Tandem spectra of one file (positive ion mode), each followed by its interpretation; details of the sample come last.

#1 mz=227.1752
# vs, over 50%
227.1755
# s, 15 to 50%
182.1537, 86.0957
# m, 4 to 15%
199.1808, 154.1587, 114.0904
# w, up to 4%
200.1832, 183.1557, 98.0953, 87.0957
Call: Composition C12H23N2O2+; not identified further. Class: Carboxylic acids and derivatives. Retention time: 169 s.
Assigned peaks: 86.0957 = C5H12N+ (C7H11NO2 lost) | 98.0953 = C6H12N+ (C6H11NO2 lost) | 114.0904 = C6H12NO+ (C6H11NO lost) | 154.1587 = C10H20N+ (C2H3NO2 lost) | 182.1537 = C11H20NO+ (CH3NO lost) | 199.1808 = C11H23N2O+ (CO lost) | 227.1755 = C12H23N2O2+ (precursor)

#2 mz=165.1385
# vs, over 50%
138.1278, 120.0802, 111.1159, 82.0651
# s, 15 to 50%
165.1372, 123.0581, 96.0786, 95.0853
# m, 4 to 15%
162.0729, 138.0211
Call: Likely formula C10H16N2 ([M+H]+, ion C10H17N2+). Retention time: 197 s.
Assigned peaks: 82.0651 = C5H8N+ (C5H9N lost) | 95.0853 = C7H11+ (C3H6N2 lost) | 111.1159 = C8H15+ (C2H2N2 lost) | 138.1278 = C9H16N+ (HCN lost) | 165.1372 = C10H17N2+ (precursor)
Possible structures for C10H16N2 [M+H]+ (probability): 2,5-diisocyano-2,5-dimethylhexane, [C-]#[N+]C(C)(C)CCC(C)(C)[N+]#[C-], p=0.30 | 1,8-diisocyanooctane, [C-]#[N+]CCCCCCCC[N+]#[C-], p=0.15 | 2,2,5,5-tetramethylhexanedinitrile, CC(C)(C#N)CCC(C)(C)C#N, p=0.11 | 2,5-diisocyano-2,4-dimethylhexane, [C-]#[N+]C(C)C(C)CC(C)(C)[N+]#[C-], p=0.05 | other, p=0.39

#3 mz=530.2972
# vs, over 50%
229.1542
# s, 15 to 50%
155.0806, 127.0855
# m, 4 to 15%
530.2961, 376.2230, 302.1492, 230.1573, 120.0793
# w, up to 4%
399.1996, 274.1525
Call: Likely formula C27H39N5O6 ([M+H]+, ion C27H40N5O6+). Class: Polypeptides. Retention time: 160 s.
Assigned peaks: 127.0855 = C6H11N2O+ | 155.0806 = C7H11N2O2+ | 229.1542 = C11H21N2O3+ | 302.1492 = C16H20N3O3+ | 530.2961 = C27H40N5O6+ (precursor)
Possible structures for C27H39N5O6 [M+H]+ (probability): CCC(C)C(NC(=O)C1CCCN1C(=O)C(Cc1ccccc1)NC(=O)C1CCCN1C(=O)CN)C(=O)O, p=0.49 | CC(C)CC(NC(=O)C1CCCN1C(=O)C(Cc1ccccc1)NC(=O)C1CCCN1C(=O)CN)C(=O)O, p=0.21 | other, p=0.30

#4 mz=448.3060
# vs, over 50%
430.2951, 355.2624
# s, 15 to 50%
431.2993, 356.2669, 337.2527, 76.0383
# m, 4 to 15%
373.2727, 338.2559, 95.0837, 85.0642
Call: Likely formula C26H41NO5 ([M+H]+, ion C26H42NO5+). Class: Steroids and steroid derivatives. Retention time: 202 s.
Assigned peaks: 76.0383 = C2H6NO2+ | 85.0642 = C5H9O+ | 337.2527 = C24H33O+ (C2H9NO4 lost) | 355.2624 = C24H35O2+ (C2H7NO3 lost) | 373.2727 = C24H37O3+ (C2H5NO2 lost) | 430.2951 = C26H40NO4+ (H2O lost)
Possible structures for C26H41NO5 [M+H]+ (probability): 7-oxo-glycolithocholate, CC(CCC(=O)NCC(=O)O)C1CCC2C3C(=O)CC4CC(O)CCC4(C)C3CCC12C, p=0.19 | CC(CCC(=O)NCC(=O)O)C1CCC2C3CC(=O)C4CC(O)CCC4(C)C3CCC12C (in silico), p=0.04 | other, p=0.77

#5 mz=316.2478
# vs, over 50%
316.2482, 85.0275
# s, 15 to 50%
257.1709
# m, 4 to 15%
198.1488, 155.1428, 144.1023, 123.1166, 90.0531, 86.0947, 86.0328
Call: CAR 10:0, C17H33NO4, [M+H]+; acylcarnitine by its class-specific fragments. Branching and the place of the chain on the backbone are not determined. Retention time: 191 s.
Assigned peaks: 85.0275 = C4H5O2+ | 86.0947 = C5H12N+ | 123.1166 = C9H15+ (C8H19NO4 lost) | 144.1023 = C7H14NO2+ (C10H20O2 lost) | 155.1428 = C10H19O+ (C7H15NO3 lost) | 198.1488 = C11H20NO2+ (C6H14O2 lost) | 316.2482 = C17H34NO4+ (precursor)

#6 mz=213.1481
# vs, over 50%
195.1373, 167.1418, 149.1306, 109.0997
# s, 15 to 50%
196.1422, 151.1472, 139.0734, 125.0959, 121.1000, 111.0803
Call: Composition C12H21O3+; not identified further. Retention time: 220 s.
Assigned peaks: 109.0997 = C8H13+ (C4H8O3 lost) | 111.0803 = C7H11O+ (C5H10O2 lost) | 121.1000 = C9H13+ (C3H8O3 lost) | 125.0959 = C8H13O+ (C4H8O2 lost) | 139.0734 = C8H11O2+ (C4H10O lost) | 149.1306 = C11H17+ (CH2O2 + H2O lost) | 151.1472 = C11H19+ (CH2O3 lost) | 167.1418 = C11H19O+ (CH2O2 lost) | 195.1373 = C12H19O2+ (H2O lost)

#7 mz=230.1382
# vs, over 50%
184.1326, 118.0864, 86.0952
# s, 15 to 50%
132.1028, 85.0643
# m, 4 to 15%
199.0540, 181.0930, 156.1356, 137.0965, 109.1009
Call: Likely formula C11H19NO4 ([M+H]+, ion C11H20NO4+). Class: Carboxylic acids and derivatives. Retention time: 188 s.
Assigned peaks: 85.0643 = C5H9O+ (C6H11NO3 lost) | 86.0952 = C5H12N+ (C6H8O4 lost) | 109.1009 = C8H13+ (C3H7NO4 lost) | 118.0864 = C5H12NO2+ (C6H8O2 lost) | 137.0965 = C9H13O+ (C2H7NO3 lost) | 184.1326 = C10H18NO2+ (CH2O2 lost)
Possible structures for C11H19NO4 [M+H]+ (probability): 3-methyl-2-(5-oxohexanoylamino)butanoic acid, CC(=O)CCCC(=O)NC(C(=O)O)C(C)C, p=0.15 | CCC(C)C(=O)C(=O)NC(C(=O)O)C(C)C (in silico), p=0.06 | 3-methyl-2-[(4-methyl-2-oxopentanoyl)amino]butanoic acid, CC(C)CC(=O)C(=O)NC(C(=O)O)C(C)C (in silico), p=0.03 | other, p=0.76

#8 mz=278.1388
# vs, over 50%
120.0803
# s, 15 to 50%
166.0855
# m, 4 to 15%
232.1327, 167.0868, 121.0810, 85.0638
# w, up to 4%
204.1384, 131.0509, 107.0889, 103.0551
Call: Likely formula C15H19NO4 ([M+H]+, ion C15H20NO4+). Class: Carboxylic acids and derivatives. Retention time: 206 s.
Assigned peaks: 85.0638 = C5H9O+ (C10H11NO3 lost) | 166.0855 = C9H12NO2+ (C6H8O2 lost) | 232.1327 = C14H18NO2+ (CH2O2 lost)
Possible structures for C15H19NO4 [M+H]+ (probability): CC(C)CC(=O)C(=O)NC(Cc1ccccc1)C(=O)O (in silico), p=0.07 | 2-(5-oxohexanoylamino)-3-phenylpropanoic acid, CC(=O)CCCC(=O)NC(Cc1ccccc1)C(=O)O, p=0.05 | other, p=0.88

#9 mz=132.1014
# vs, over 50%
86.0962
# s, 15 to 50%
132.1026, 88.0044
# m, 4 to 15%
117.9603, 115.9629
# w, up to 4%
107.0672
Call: Likely formula C6H13NO2 ([M+H]+, ion C6H14NO2+). Retention time: 524 s.
Assigned peaks: 86.0962 = C5H12N+ (CH2O2 lost) | 132.1026 = C6H14NO2+ (precursor)
Possible structures for C6H13NO2 [M+H]+ (probability): Isoleucine, CCC(C)C(N)C(=O)O, p=0.11 | Leucine, CC(C)CC(N)C(=O)O, p=0.05 | other, p=0.84

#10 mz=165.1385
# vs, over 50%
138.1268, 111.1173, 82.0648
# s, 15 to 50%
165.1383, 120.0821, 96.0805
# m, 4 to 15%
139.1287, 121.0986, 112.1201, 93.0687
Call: Likely formula C10H16N2 ([M+H]+, ion C10H17N2+). Retention time: 196 s.
Assigned peaks: 82.0648 = C5H8N+ (C5H9N lost) | 93.0687 = C7H9+ (C3H8N2 lost) | 96.0805 = C6H10N+ (C4H7N lost) | 111.1173 = C8H15+ (C2H2N2 lost) | 138.1268 = C9H16N+ (HCN lost) | 165.1383 = C10H17N2+ (precursor)
Possible structures for C10H16N2 [M+H]+ (probability): 2,5-diisocyano-2,5-dimethylhexane, [C-]#[N+]C(C)(C)CCC(C)(C)[N+]#[C-], p=0.30 | 1,8-diisocyanooctane, [C-]#[N+]CCCCCCCC[N+]#[C-], p=0.15 | 2,2,5,5-tetramethylhexanedinitrile, CC(C)(C#N)CCC(C)(C)C#N, p=0.11 | 2,5-diisocyano-2,4-dimethylhexane, [C-]#[N+]C(C)C(C)CC(C)(C)[N+]#[C-], p=0.05 | other, p=0.39

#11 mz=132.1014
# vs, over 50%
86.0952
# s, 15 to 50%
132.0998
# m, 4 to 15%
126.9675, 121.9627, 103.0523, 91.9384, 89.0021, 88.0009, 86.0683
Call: Likely formula C6H13NO2 ([M+H]+, ion C6H14NO2+). Class: Carboxylic acids and derivatives. Retention time: 588 s.
Assigned peaks: 86.0952 = C5H12N+ (CH2O2 lost) | 132.0998 = C6H14NO2+ (precursor)
Possible structures for C6H13NO2 [M+H]+ (probability): Leucine, CC(C)CC(N)C(=O)O, p=0.07 | Isoleucine, CCC(C)C(N)C(=O)O, p=0.06 | Norleucine, CCCCC(N)C(=O)O, p=0.04 | other, p=0.83

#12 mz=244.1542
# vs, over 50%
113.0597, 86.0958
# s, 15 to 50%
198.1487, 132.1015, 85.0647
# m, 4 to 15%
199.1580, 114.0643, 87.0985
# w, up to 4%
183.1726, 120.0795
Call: Composition C12H22NO4+; not identified further. Class: Carboxylic acids and derivatives. Retention time: 204 s.
Assigned peaks: 85.0647 = C5H9O+ (C7H13NO3 lost) | 86.0958 = C5H12N+ (C7H10O4 lost) | 113.0597 = C6H9O2+ (C6H13NO2 lost) | 132.1015 = C6H14NO2+ (C6H8O2 lost) | 198.1487 = C11H20NO2+ (CH2O2 lost)

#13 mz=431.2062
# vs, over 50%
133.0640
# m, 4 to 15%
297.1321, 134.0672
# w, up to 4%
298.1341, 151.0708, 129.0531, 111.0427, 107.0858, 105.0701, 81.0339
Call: Likely formula C24H30O7 ([M+H]+, ion C24H31O7+). Class: Benzene and substituted derivatives. Retention time: 224 s.
Assigned peaks: 133.0640 = C9H9O+ | 297.1321 = C15H21O6+ (C9H10O lost)

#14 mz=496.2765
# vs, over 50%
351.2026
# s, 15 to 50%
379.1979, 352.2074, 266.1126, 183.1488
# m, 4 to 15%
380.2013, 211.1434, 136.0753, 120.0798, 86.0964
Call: Likely formula C23H37N5O7 ([M+H]+, ion C23H38N5O7+). Class: Polypeptides. Retention time: 155 s.
Assigned peaks: 86.0964 = C5H12N+ | 136.0753 = C8H10NO+ | 183.1488 = C10H19N2O+ | 211.1434 = C11H19N2O2+ | 266.1126 = C12H16N3O4+
Possible structures for C23H37N5O7 [M+H]+ (probability): CCC(C)C(NC(=O)C1CCCN1C(=O)CNC(=O)C1CCC(=O)N1)C(=O)NC(C(=O)O)C(C)C (in silico), p=0.15 | CC(C)CC(NC(=O)C1CCCN1C(=O)CNC(=O)C1CCC(=O)N1)C(=O)NC(C(=O)O)C(C)C (in silico), p=0.04 | other, p=0.81

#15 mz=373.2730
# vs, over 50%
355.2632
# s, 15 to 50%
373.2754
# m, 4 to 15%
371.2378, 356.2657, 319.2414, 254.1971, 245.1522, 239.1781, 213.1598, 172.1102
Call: Composition C24H37O3+; not identified further. Class: Steroids and steroid derivatives. Retention time: 210 s.
Assigned peaks: 239.1781 = C18H23+ (C6H14O3 lost) | 245.1522 = C16H21O2+ (C8H16O lost) | 319.2414 = C24H31+ (3 H2O lost) | 355.2632 = C24H35O2+ (H2O lost) | 373.2754 = C24H37O3+ (precursor)

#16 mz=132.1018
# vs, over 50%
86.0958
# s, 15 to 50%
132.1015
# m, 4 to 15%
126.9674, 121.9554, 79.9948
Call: Likely formula C6H13NO2 ([M+H]+, ion C6H14NO2+). Retention time: 556 s.
Assigned peaks: 86.0958 = C5H12N+ (CH2O2 lost) | 132.1015 = C6H14NO2+ (precursor)
Possible structures for C6H13NO2 [M+H]+ (probability): Isoleucine, CCC(C)C(N)C(=O)O, p=0.30 | Leucine, CC(C)CC(N)C(=O)O, p=0.05 | other, p=0.65

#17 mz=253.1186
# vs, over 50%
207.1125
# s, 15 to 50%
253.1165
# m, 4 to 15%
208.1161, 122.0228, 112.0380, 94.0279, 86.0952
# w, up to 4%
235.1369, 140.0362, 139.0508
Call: Likely formula C12H16N2O4 ([M+H]+, ion C12H17N2O4+). Class: Carboxylic acids and derivatives. Retention time: 197 s.
Assigned peaks: 86.0952 = C5H12N+ (C7H5NO4 lost) | 94.0279 = C5H4NO+ (C7H13NO3 lost) | 112.0380 = C5H6NO2+ (C7H11NO2 lost) | 122.0228 = C6H4NO2+ (C6H13NO2 lost) | 207.1125 = C11H15N2O2+ (CH2O2 lost) | 253.1165 = C12H17N2O4+ (precursor)
Possible structures for C12H16N2O4 [M+H]+ (probability): CC(C)CC(NC(=O)c1ncccc1O)C(=O)O (in silico), p=0.09 | CC(C)CC(NC(=O)c1cccc(=O)[nH]1)C(=O)O, p=0.05 | other, p=0.86

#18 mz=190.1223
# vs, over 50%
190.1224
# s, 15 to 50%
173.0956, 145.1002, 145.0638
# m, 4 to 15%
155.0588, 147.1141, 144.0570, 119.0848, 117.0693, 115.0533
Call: Likely formula C12H15NO ([M+H]+, ion C12H16NO+). Retention time: 184 s.
Assigned peaks: 115.0533 = C9H7+ (C3H9NO lost) | 117.0693 = C9H9+ (C3H7NO lost) | 119.0848 = C9H11+ (C3H5NO lost) | 144.0570 = C10H8O+• | 145.0638 = C10H9O+ (C2H7N lost) | 145.1002 = C11H13+ (CH3NO lost) | 173.0956 = C12H13O+ (NH3 lost) | 190.1224 = C12H16NO+ (precursor)

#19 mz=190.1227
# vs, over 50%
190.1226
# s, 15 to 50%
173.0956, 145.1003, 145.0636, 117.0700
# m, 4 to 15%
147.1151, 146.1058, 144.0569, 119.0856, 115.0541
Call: Composition C12H16NO+; not identified further. Retention time: 185 s.
Assigned peaks: 115.0541 = C9H7+ (C3H9NO lost) | 117.0700 = C9H9+ (C3H7NO lost) | 119.0856 = C9H11+ (C3H5NO lost) | 144.0569 = C10H8O+• | 145.0636 = C10H9O+ (C2H7N lost) | 145.1003 = C11H13+ (CH3NO lost) | 147.1151 = C11H15+ (HNCO lost) | 173.0956 = C12H13O+ (NH3 lost) | 190.1226 = C12H16NO+ (precursor)

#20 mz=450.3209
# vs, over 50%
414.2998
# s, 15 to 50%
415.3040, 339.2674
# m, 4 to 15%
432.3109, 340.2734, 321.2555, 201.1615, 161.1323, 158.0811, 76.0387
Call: [M+H]+ of C26H43NO5. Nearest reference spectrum Glycoursodeoxycholic acid, CC12CCC3C(C(O)CC4CC(O)CCC43C)C1CCC2C(C)CCC(=O)NCC(=O)O; the fit is partial, so an isomer is as likely. The isomer glycodeoxycholic acid (CC(CCC(=O)NCC(=O)O)C1CCC2C3CCC4CC(O)CCC4(C)C3CC(O)C12C) fits about as well. Retention time: 194 s.
Assigned peaks: 158.0811 = C7H12NO3+ | 161.1323 = C12H17+ | 201.1615 = C15H21+ | 321.2555 = C24H33+ (C2H11NO5 lost) | 339.2674 = C24H35O+ (C2H9NO4 lost) | 414.2998 = C26H40NO3+ (2 H2O lost) | 432.3109 = C26H42NO4+ (H2O lost)

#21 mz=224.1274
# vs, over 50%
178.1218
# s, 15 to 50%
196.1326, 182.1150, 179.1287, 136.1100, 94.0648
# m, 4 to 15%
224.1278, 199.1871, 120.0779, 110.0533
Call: Composition C12H18NO3+; not identified further. Retention time: 192 s.
Assigned peaks: 94.0648 = C6H8N+ (C6H10O3 lost) | 178.1218 = C11H16NO+ (CH2O2 lost) | 179.1287 = C11H17NO+• | 196.1326 = C11H18NO2+ (CO lost) | 224.1278 = C12H18NO3+ (precursor)

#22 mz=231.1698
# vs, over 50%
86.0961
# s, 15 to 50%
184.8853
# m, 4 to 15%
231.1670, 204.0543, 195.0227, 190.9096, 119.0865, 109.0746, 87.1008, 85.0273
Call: Likely formula C11H22N2O3 ([M+H]+, ion C11H23N2O3+). Class: Carboxylic acids and derivatives. Retention time: 523 s.
Assigned peaks: 85.0273 = C4H5O2+ (C7H18N2O lost) | 86.0961 = C5H12N+ (C6H11NO3 lost) | 109.0746 = C6H9N2+ (C5H14O3 lost) | 231.1670 = C11H23N2O3+ (precursor)

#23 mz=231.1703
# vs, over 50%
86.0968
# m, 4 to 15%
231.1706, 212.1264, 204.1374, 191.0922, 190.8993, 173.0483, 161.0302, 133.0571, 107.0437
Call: Likely formula C11H22N2O3 ([M+H]+, ion C11H23N2O3+). Retention time: 557 s.
Assigned peaks: 86.0968 = C5H12N+ (C6H11NO3 lost) | 107.0437 = C2H7N2O3+ (C9H16 lost) | 231.1706 = C11H23N2O3+ (precursor)

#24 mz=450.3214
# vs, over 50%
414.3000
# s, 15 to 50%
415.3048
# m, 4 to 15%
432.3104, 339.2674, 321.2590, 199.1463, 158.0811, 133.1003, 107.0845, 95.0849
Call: Formula C26H43NO5, ion [M+H]+. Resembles Glycoursodeoxycholic acid (CC(CCC(=O)NCC(=O)O)C1CCC2C3C(O)CC4CC(O)CCC4(C)C3CCC12C) but not peak for peak; possibly an isomer. The isomer glycodeoxycholic acid (CC(CCC(=O)NCC(=O)O)C1CCC2C3CCC4CC(O)CCC4(C)C3CC(O)C12C) fits about as well. Compound class: Lipids and lipid-like molecules > Steroids and steroid derivatives. Retention time: 215 s.
Assigned peaks: 95.0849 = C7H11+ | 107.0845 = C8H11+ | 133.1003 = C10H13+ | 158.0811 = C7H12NO3+ | 199.1463 = C15H19+ | 339.2674 = C24H35O+ (C2H9NO4 lost) | 414.3000 = C26H40NO3+ (2 H2O lost) | 432.3104 = C26H42NO4+ (H2O lost)

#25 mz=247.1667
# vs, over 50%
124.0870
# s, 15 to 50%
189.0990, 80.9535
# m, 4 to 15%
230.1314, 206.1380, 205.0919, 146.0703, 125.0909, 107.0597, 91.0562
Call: Composition C12H19N6+; not identified further. Retention time: 583 s.
Assigned peaks: 107.0597 = C6H7N2+ (C6H12N4 lost) | 124.0870 = C6H10N3+ (C6H9N3 lost) | 146.0703 = C8H8N3+ (C4H11N3 lost) | 189.0990 = C9H11N5+• | 206.1380 = C10H16N5+ (C2H3N lost)

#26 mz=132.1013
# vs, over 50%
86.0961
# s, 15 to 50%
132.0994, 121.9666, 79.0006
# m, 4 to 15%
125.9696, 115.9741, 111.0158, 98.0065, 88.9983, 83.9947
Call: Likely formula C6H13NO2 ([M+H]+, ion C6H14NO2+). Class: Carboxylic acids and derivatives. Retention time: 558 s.
Assigned peaks: 86.0961 = C5H12N+ (CH2O2 lost)
Possible structures for C6H13NO2 [M+H]+ (probability): Leucine, CC(C)CC(N)C(=O)O, p=0.10 | Isoleucine, CCC(C)C(N)C(=O)O, p=0.04 | other, p=0.86

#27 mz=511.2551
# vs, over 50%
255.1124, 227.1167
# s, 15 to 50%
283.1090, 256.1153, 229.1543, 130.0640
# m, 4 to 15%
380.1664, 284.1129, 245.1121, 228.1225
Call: Likely formula C27H34N4O6 ([M+H]+, ion C27H35N4O6+). Retention time: 181 s.
Assigned peaks: 130.0640 = C9H8N+ | 227.1167 = C14H15N2O+ | 229.1543 = C11H21N2O3+ | 245.1121 = C10H17N2O5+ | 255.1124 = C15H15N2O2+

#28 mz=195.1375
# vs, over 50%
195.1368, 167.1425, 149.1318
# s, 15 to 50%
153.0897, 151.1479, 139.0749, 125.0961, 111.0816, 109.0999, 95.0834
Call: Composition C12H19O2+; not identified further. Retention time: 221 s.
Assigned peaks: 109.0999 = C8H13+ (C4H6O2 lost) | 125.0961 = C8H13O+ (C4H6O lost) | 139.0749 = C8H11O2+ (C4H8 lost) | 149.1318 = C11H17+ (CH2O2 lost) | 151.1479 = C11H19+ (CO2 lost) | 153.0897 = C9H13O2+ (C3H6 lost) | 167.1425 = C11H19O+ (CO lost) | 195.1368 = C12H19O2+ (precursor)

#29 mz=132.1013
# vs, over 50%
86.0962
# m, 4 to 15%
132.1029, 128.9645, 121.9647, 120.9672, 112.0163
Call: Likely formula C6H13NO2 ([M+H]+, ion C6H14NO2+). Class: Carboxylic acids and derivatives. Retention time: 494 s.
Assigned peaks: 86.0962 = C5H12N+ (CH2O2 lost)
Possible structures for C6H13NO2 [M+H]+ (probability): Isoleucine, CCC(C)C(N)C(=O)O, p=0.30 | Leucine, CC(C)CC(N)C(=O)O, p=0.04 | other, p=0.66

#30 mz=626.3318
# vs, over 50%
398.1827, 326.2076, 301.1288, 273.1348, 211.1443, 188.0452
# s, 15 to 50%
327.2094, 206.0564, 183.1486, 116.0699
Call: Likely formula C31H43N7O7 ([M+H]+, ion C31H44N7O7+). Class: Carboxylic acids and derivatives. Retention time: 199 s.
Assigned peaks: 116.0699 = C5H10NO2+ | 183.1486 = C10H19N2O+ | 188.0452 = C9H6N3O2+ | 211.1443 = C11H19N2O2+ | 398.1827 = C20H24N5O4+

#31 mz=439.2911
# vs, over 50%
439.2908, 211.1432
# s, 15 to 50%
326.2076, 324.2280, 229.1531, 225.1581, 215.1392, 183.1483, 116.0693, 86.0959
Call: Likely formula C22H38N4O5 ([M+H]+, ion C22H39N4O5+). Class: Polypeptides. Retention time: 155 s.
Assigned peaks: 86.0959 = C5H12N+ | 116.0693 = C5H10NO2+ | 183.1483 = C10H19N2O+ | 211.1432 = C11H19N2O2+ | 215.1392 = C10H19N2O3+ | 225.1581 = C12H21N2O2+ | 229.1531 = C11H21N2O3+ | 439.2908 = C22H39N4O5+ (precursor)
Possible structures for C22H38N4O5 [M+H]+ (probability): CC(C)CC(N)C(=O)N1CCCC1C(=O)NC(CC(C)C)C(=O)N1CCCC1C(=O)O (in silico), p=0.07 | CCC(C)C(N)C(=O)N1CCCC1C(=O)NC(CC(C)C)C(=O)N1CCCC1C(=O)O (in silico), p=0.04 | CCC(C)C(NC(=O)C1CCCN1C(=O)C(N)CC(C)C)C(=O)N1CCCC1C(=O)O (in silico), p=0.03 | other, p=0.86

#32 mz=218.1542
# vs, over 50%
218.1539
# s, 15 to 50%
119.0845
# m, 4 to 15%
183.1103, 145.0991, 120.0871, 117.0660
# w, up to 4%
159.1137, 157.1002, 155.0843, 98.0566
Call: Composition C14H20NO+; not identified further. Retention time: 207 s.
Assigned peaks: 119.0845 = C9H11+ (C5H9NO lost) | 155.0843 = C12H11+ (C2H9NO lost) | 157.1002 = C12H13+ (C2H7NO lost) | 218.1539 = C14H20NO+ (precursor)

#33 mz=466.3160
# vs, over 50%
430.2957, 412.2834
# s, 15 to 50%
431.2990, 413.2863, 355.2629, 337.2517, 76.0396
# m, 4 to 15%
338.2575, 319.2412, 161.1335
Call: Tentative: glycohyocholic acid (C26H43NO6, [M+H]+), CC(CCC(=O)NCC(=O)O)C1CCC2C3C(O)C(O)C4CC(O)CCC4(C)C3CCC12C, or a close isomer. Ambiguous: glycocholic acid (CC(CCC(=O)NCC(=O)O)C1CCC2C3C(O)CC4CC(O)CCC4(C)C3CC(O)C12C) fits too. Class: Lipids and lipid-like molecules > Steroids and steroid derivatives. Retention time: 186 s.
Assigned peaks: 76.0396 = C2H6NO2+ | 319.2412 = C24H31+ (C2H13NO6 lost) | 337.2517 = C24H33O+ (C2H11NO5 lost) | 355.2629 = C24H35O2+ (C2H9NO4 lost) | 412.2834 = C26H38NO3+ (3 H2O lost) | 430.2957 = C26H40NO4+ (2 H2O lost)

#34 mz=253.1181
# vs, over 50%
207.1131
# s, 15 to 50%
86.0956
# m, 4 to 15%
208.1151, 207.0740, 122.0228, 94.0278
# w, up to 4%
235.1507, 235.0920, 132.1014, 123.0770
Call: Likely formula C12H16N2O4 ([M+H]+, ion C12H17N2O4+). Class: Carboxylic acids and derivatives. Retention time: 198 s.
Assigned peaks: 86.0956 = C5H12N+ (C7H5NO4 lost) | 94.0278 = C5H4NO+ (C7H13NO3 lost) | 122.0228 = C6H4NO2+ (C6H13NO2 lost) | 207.0740 = C10H11N2O3+ (C2H6O lost) | 207.1131 = C11H15N2O2+ (CH2O2 lost)
Possible structures for C12H16N2O4 [M+H]+ (probability): CC(C)CC(NC(=O)c1ncccc1O)C(=O)O (in silico), p=0.09 | CC(C)CC(NC(=O)c1cccc(=O)[nH]1)C(=O)O, p=0.05 | other, p=0.86

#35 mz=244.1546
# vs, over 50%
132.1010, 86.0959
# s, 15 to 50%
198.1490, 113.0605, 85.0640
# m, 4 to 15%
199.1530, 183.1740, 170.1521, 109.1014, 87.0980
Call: Composition C12H22NO4+; not identified further. Class: Carboxylic acids and derivatives. Retention time: 203 s.
Assigned peaks: 85.0640 = C5H9O+ (C7H13NO3 lost) | 86.0959 = C5H12N+ (C7H10O4 lost) | 109.1014 = C8H13+ (C4H9NO4 lost) | 132.1010 = C6H14NO2+ (C6H8O2 lost) | 170.1521 = C10H20NO+ (C2H2O3 lost) | 198.1490 = C11H20NO2+ (CH2O2 lost)

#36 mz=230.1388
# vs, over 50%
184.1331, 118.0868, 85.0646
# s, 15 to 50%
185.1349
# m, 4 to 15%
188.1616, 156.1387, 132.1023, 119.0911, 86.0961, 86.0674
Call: Likely formula C11H19NO4 ([M+H]+, ion C11H20NO4+). Class: Carboxylic acids and derivatives. Retention time: 189 s.
Assigned peaks: 85.0646 = C5H9O+ (C6H11NO3 lost) | 86.0961 = C5H12N+ (C6H8O4 lost) | 118.0868 = C5H12NO2+ (C6H8O2 lost) | 132.1023 = C6H14NO2+ (C5H6O2 lost) | 156.1387 = C9H18NO+ (C2H2O3 lost) | 184.1331 = C10H18NO2+ (CH2O2 lost)
Possible structures for C11H19NO4 [M+H]+ (probability): 3-methyl-2-(5-oxohexanoylamino)butanoic acid, CC(=O)CCCC(=O)NC(C(=O)O)C(C)C, p=0.15 | CCC(C)C(=O)C(=O)NC(C(=O)O)C(C)C (in silico), p=0.06 | 3-methyl-2-[(4-methyl-2-oxopentanoyl)amino]butanoic acid, CC(C)CC(=O)C(=O)NC(C(=O)O)C(C)C (in silico), p=0.03 | other, p=0.76

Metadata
Study organism: Homo sapiens
Mass spectrometer: maXis
Run details: medium: reinforced clostridial medium; material: culture supernatant; extract: SPE, 100% methanol elution; setting: aerobic; method: C18 reverse phase, positive ESI, maXis Impact HD; strain: Streptococcus sp. ACS2
Data set: HMP cultures full set
Repository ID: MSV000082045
